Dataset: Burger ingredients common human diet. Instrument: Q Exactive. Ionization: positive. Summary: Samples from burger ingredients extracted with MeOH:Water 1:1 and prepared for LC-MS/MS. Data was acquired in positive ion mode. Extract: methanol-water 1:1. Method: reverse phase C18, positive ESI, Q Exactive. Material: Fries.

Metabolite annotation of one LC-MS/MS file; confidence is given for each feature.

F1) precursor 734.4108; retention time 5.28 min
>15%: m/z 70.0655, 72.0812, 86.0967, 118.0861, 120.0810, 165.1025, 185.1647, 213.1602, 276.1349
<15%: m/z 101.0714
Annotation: Peaks explained: 276.1349 C14H18N3O3+, 185.1647 C10H21N2O+, 165.1025 C9H13N2O+, 120.0810 C8H10N+, 86.0967 C5H12N+, 72.0812 C4H10N+. C35H56N7O10+; most likely C35H55N7O10 as [M+H]+. No structure assigned. (p = 0.98)

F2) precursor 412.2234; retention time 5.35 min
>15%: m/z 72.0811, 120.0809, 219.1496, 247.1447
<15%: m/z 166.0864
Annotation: Assigned ions: 219.1496 C13H19N2O+, 120.0809 C8H10N+. C23H30N3O4+; most likely C23H29N3O4 as [M+H]+. No structure assigned. (p = 1.00).
Candidates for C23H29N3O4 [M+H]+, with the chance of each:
- Val-Phe-Phe, CC(C)C(N)C(=O)NC(Cc1ccccc1)C(=O)NC(Cc1ccccc1)C(=O)O: 0.30
- Phe-Val-Phe, CC(C)C(NC(=O)C(N)Cc1ccccc1)C(=O)NC(Cc1ccccc1)C(=O)O: 0.04
- something else: 0.66

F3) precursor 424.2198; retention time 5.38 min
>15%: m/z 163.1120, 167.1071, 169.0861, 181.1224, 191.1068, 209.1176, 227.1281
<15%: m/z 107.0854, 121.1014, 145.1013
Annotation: Assigned ions: 227.1281 C12H19O4+, 163.1120 C11H15O+. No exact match. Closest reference: 12:4+3O fatty acyl hexoside, O=C(O)CC1CCC(=O)C1CC=CCCOC1OC(CO)C(O)C(O)C1O ([M+NH4]+ 406.2072), shifted by +18.0106 (+H2O). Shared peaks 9, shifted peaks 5. That gives C18H34NO10+. The link is tentative.

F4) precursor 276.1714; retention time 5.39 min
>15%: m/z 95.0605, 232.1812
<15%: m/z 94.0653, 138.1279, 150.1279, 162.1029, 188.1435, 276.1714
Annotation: Assigned ions: 232.1812 C14H22N3+, 150.1279 C10H16N+, 95.0605 C5H7N2+. Ion formula C15H22N3O2+; adduct and structure open. (p = 0.95).
Candidates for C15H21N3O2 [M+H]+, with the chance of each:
- CCCCCc1cccn1C(Cc1cnc[nH]1)C(=O)O (in silico): 0.12
- something else: 0.88

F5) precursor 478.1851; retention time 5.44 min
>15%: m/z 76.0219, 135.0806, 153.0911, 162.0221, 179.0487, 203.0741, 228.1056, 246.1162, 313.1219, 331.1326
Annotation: C19H32N3O9S+; most likely C19H31N3O9S as [M+H]+. No structure assigned. (p = 0.98).
Candidates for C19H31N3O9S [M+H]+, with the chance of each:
- CCCCCC(=O)C(CC(=O)O)SCC(NC(=O)CCC(N)C(=O)O)C(=O)NCC(=O)O (in silico): 0.05
- NC(CCC(=O)NC(CSC1CC(=O)OC1CCCCCO)C(=O)NCC(=O)O)C(=O)O (in silico): 0.04
- CCCCCC(=O)CC(SCC(NC(=O)CCC(N)C(=O)O)C(=O)NCC(=O)O)C(=O)O (in silico): 0.03
- something else: 0.88

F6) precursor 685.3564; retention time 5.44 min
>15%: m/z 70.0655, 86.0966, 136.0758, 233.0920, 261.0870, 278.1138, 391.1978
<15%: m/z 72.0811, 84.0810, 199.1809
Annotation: C34H49N6O9+; most likely C34H48N6O9 as [M+H]+. No structure assigned. (p = 0.94)

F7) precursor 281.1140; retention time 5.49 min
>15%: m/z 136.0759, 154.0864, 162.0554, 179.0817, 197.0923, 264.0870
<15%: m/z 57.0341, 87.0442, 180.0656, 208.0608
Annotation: Fragment formulas: 179.0817 C9H11N2O2+, 136.0759 C8H10NO+. Ion formula probably C13H17N2O5+. (p = 0.84)

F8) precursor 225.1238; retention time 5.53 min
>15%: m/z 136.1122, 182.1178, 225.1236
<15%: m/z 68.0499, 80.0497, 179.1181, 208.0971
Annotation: Fragment formulas: 182.1178 C10H16NO2+, 179.1181 C10H15N2O+, 136.1122 C9H14N+, 68.0499 C4H6N+. C11H17N2O3+; most likely C11H16N2O3 as [M+H]+. No structure assigned. (p = 0.99)

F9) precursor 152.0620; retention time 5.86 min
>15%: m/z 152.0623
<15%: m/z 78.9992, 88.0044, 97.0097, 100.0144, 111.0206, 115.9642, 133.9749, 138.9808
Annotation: Unknown.

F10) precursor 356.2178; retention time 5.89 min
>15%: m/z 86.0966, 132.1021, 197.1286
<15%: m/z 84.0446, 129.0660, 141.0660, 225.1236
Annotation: Ion formula C17H30N3O5+; adduct and structure open. (p = 1.00)

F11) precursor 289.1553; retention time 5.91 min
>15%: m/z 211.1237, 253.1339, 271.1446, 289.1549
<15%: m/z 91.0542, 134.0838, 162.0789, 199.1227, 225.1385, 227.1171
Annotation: Main product ions: 271.1446 C16H19N2O2+, 253.1339 C16H17N2O+, 225.1385 C15H17N2+, 211.1237 C14H15N2+, 199.1227 C13H15N2+, 91.0542 C7H7+. C16H21N2O3+; most likely C16H20N2O3 as [M+H]+. No structure assigned. (p = 0.85).
Candidates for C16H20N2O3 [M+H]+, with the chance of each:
- OCC(O)C(O)Cc1cnc(CCc2ccccc2)cn1 (in silico): 0.14
- OC1Cn2cc(CCCc3ccccc3)nc2C(O)C1O: 0.08
- OCC1C(O)C(O)Cc2nc(CCc3ccccc3)cn21: 0.03
- something else: 0.75

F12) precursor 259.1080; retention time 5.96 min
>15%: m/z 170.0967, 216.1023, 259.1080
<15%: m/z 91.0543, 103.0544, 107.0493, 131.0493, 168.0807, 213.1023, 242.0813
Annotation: Fragment formulas: 216.1023 C13H14NO2+, 170.0967 C12H12N+, 131.0493 C9H7O+. C14H15N2O3+; most likely C14H14N2O3 as [M+H]+. No structure assigned. (p = 0.96).
Candidates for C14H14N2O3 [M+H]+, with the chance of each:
- NC(=O)c1ccn(C(Cc2ccccc2)C(=O)O)c1 (in silico): 0.13
- something else: 0.87

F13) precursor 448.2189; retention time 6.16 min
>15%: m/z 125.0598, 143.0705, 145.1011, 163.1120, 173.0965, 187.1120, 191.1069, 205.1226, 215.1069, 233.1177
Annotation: Fragments: 233.1177 C14H17O3+, 163.1120 C11H15O+. C20H34NO10+; most likely C20H30O10 as [M+NH4]+. No structure assigned. (p = 0.99).
Candidates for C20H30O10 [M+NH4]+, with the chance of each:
- CC(C=CC(=O)O)=CC=CCC(OC1OC(CO)C(O)C(O)C1O)C(C)CC(=O)O: 0.41
- something else: 0.59

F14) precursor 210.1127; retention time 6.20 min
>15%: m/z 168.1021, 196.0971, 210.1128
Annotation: Peaks explained: 196.0971 C10H14NO3+, 168.1021 C9H14NO2+. C11H16NO3+; most likely C11H15NO3 as [M+H]+. No structure assigned. Likely class: Pyridines and derivatives. (p = 0.99)

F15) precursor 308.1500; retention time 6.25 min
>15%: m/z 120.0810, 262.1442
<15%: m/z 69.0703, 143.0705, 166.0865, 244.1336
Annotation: Assigned ions: 262.1442 C15H20NO3+, 120.0810 C8H10N+. C16H22NO5+; most likely C16H21NO5 as [M+H]+. No structure assigned. (p = 1.00).
Candidates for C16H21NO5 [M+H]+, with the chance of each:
- 7-[[(1S)-1-carboxy-2-phenylethyl]amino]-7-oxoheptanoic acid, O=C(O)CCCCCC(=O)NC(Cc1ccccc1)C(=O)O (in silico): 0.23
- something else: 0.77

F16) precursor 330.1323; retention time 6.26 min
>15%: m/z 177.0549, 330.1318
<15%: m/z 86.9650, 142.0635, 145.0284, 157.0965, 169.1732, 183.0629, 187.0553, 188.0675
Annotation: C16H21NNaO5+; most likely C16H21NO5 as [M+Na]+. No structure assigned. This ion alone may not settle the call. (p = 0.90)

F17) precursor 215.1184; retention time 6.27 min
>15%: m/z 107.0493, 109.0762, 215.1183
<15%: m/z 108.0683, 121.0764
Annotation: Assigned ions: 121.0764 C7H9N2+, 109.0762 C6H9N2+, 107.0493 C7H7O+. C13H15N2O+; most likely C13H14N2O as [M+H]+. No structure assigned. (p = 0.99)

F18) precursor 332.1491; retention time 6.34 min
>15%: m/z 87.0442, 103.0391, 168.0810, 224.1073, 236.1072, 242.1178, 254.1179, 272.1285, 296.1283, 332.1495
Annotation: Peaks explained: 272.1285 C16H18NO3+, 254.1179 C16H16NO2+, 242.1178 C15H16NO2+, 236.1072 C16H14NO+, 224.1073 C15H14NO+, 103.0391 C4H7O3+. C18H22NO5+; most likely C18H21NO5 as [M+H]+. No structure assigned. (p = 0.92)

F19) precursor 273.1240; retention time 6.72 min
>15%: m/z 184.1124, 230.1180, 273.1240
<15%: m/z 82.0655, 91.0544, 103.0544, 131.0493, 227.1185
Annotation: Fragments: 230.1180 C14H16NO2+, 184.1124 C13H14N+. C15H17N2O3+; most likely C15H16N2O3 as [M+H]+. No structure assigned. (p = 1.00)

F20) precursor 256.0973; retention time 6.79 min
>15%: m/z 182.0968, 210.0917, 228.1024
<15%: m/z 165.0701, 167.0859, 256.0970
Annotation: C15H14NO3+; most likely C15H13NO3 as [M+H]+. No structure assigned. (p = 0.80).
Candidates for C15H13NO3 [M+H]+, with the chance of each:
- O=Cc1ccc2n1C(Cc1ccccc1)C(=O)OC2: 0.31
- something else: 0.69

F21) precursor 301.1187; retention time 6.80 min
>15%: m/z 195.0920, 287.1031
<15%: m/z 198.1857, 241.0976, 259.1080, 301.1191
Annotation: C16H17N2O4+; most likely C16H16N2O4 as [M+H]+. No structure assigned. (p = 0.98).
Candidates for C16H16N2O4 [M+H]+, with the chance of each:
- COC(=O)c1ccc(NC(Cc2ccccc2)C(=O)O)cn1 (in silico): 0.16
- something else: 0.84

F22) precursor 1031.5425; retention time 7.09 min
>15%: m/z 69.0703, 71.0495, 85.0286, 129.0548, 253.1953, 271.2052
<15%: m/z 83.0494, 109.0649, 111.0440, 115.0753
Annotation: Peaks explained: 85.0286 C4H5O2+, 71.0495 C4H7O+. Ion formula C51H83O21+; adduct and structure open. (p = 1.00)

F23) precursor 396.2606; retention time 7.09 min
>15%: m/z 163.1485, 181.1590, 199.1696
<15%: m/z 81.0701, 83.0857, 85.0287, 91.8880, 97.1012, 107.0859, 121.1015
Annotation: Fragments: 199.1696 C12H23O2+, 181.1590 C12H21O+, 163.1485 C12H19+. C18H38NO8+; most likely C18H34O8 as [M+NH4]+. No structure assigned. (p = 0.99)

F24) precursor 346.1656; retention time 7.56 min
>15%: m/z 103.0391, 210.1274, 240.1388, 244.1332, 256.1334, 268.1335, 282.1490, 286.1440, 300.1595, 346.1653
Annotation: Assigned ions: 286.1440 C17H20NO3+, 268.1335 C17H18NO2+, 256.1334 C16H18NO2+, 103.0391 C4H7O3+. C19H24NO5+; most likely C19H23NO5 as [M+H]+. No structure assigned. (p = 0.91)

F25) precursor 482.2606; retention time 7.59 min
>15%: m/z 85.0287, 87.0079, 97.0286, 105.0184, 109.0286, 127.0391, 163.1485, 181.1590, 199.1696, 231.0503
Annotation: Peaks explained: 199.1696 C12H23O2+, 127.0391 C6H7O3+, 105.0184 C3H5O4+. C21H40NO11+; most likely C21H36O11 as [M+NH4]+. No structure assigned. (p = 0.99)

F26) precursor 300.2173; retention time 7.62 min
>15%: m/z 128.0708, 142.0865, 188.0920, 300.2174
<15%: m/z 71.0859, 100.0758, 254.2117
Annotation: Peaks explained: 188.0920 C8H14NO4+, 142.0865 C7H12NO2+, 128.0708 C6H10NO2+. C16H30NO4+; most likely C16H29NO4 as [M+H]+. No structure assigned. Likely class: Carboxylic acids and derivatives. (p = 0.99).
Candidates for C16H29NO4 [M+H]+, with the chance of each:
- 4-(2-ethylhexoxy)-4-oxo-2-pyrrolidin-1-ylbutanoic acid, CCCCC(CC)COC(=O)CC(C(=O)O)N1CCCC1: 0.22
- CCCCC(CC)COC(=O)CCN1CCCC1C(=O)O (in silico): 0.08
- something else: 0.70

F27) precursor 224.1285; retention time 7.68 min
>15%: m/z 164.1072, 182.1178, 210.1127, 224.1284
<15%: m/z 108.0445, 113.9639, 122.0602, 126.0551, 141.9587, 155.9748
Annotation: Fragments: 210.1127 C11H16NO3+, 182.1178 C10H16NO2+, 164.1072 C10H14NO+, 126.0551 C6H8NO2+, 122.0602 C7H8NO+, 108.0445 C6H6NO+. Ion formula C12H18NO3+; adduct and structure open. (p = 0.98)

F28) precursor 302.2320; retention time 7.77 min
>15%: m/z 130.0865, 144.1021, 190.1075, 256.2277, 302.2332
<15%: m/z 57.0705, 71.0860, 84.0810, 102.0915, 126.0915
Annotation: Main product ions: 256.2277 C15H30NO2+, 190.1075 C8H16NO4+, 144.1021 C7H14NO2+, 130.0865 C6H12NO2+. C16H32NO4+; most likely C16H31NO4 as [M+H]+. No structure assigned. (p = 0.98)

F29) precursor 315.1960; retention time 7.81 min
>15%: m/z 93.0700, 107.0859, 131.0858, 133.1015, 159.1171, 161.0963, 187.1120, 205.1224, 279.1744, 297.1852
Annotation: Main product ions: 187.1120 C13H15O+, 159.1171 C12H15+. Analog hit: 7alpha-Hydroxydehydrocostus lactone | C=C1CCC2(O)C(=C)C(=O)OC2C2C(=C)CCC12 | [M+H]+ | delta +68.0626 | +C5H8. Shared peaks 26, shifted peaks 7. Likely C20H26O3, observed as [M+H]+. Treat the relationship as a lead only.

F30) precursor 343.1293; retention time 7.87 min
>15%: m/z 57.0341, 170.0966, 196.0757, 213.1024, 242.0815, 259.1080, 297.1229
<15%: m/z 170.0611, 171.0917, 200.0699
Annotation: Peaks explained: 259.1080 C14H15N2O3+, 242.0815 C14H12NO3+, 213.1024 C13H13N2O+, 170.0966 C12H12N+. Ion formula probably C18H19N2O5+. (p = 0.74)
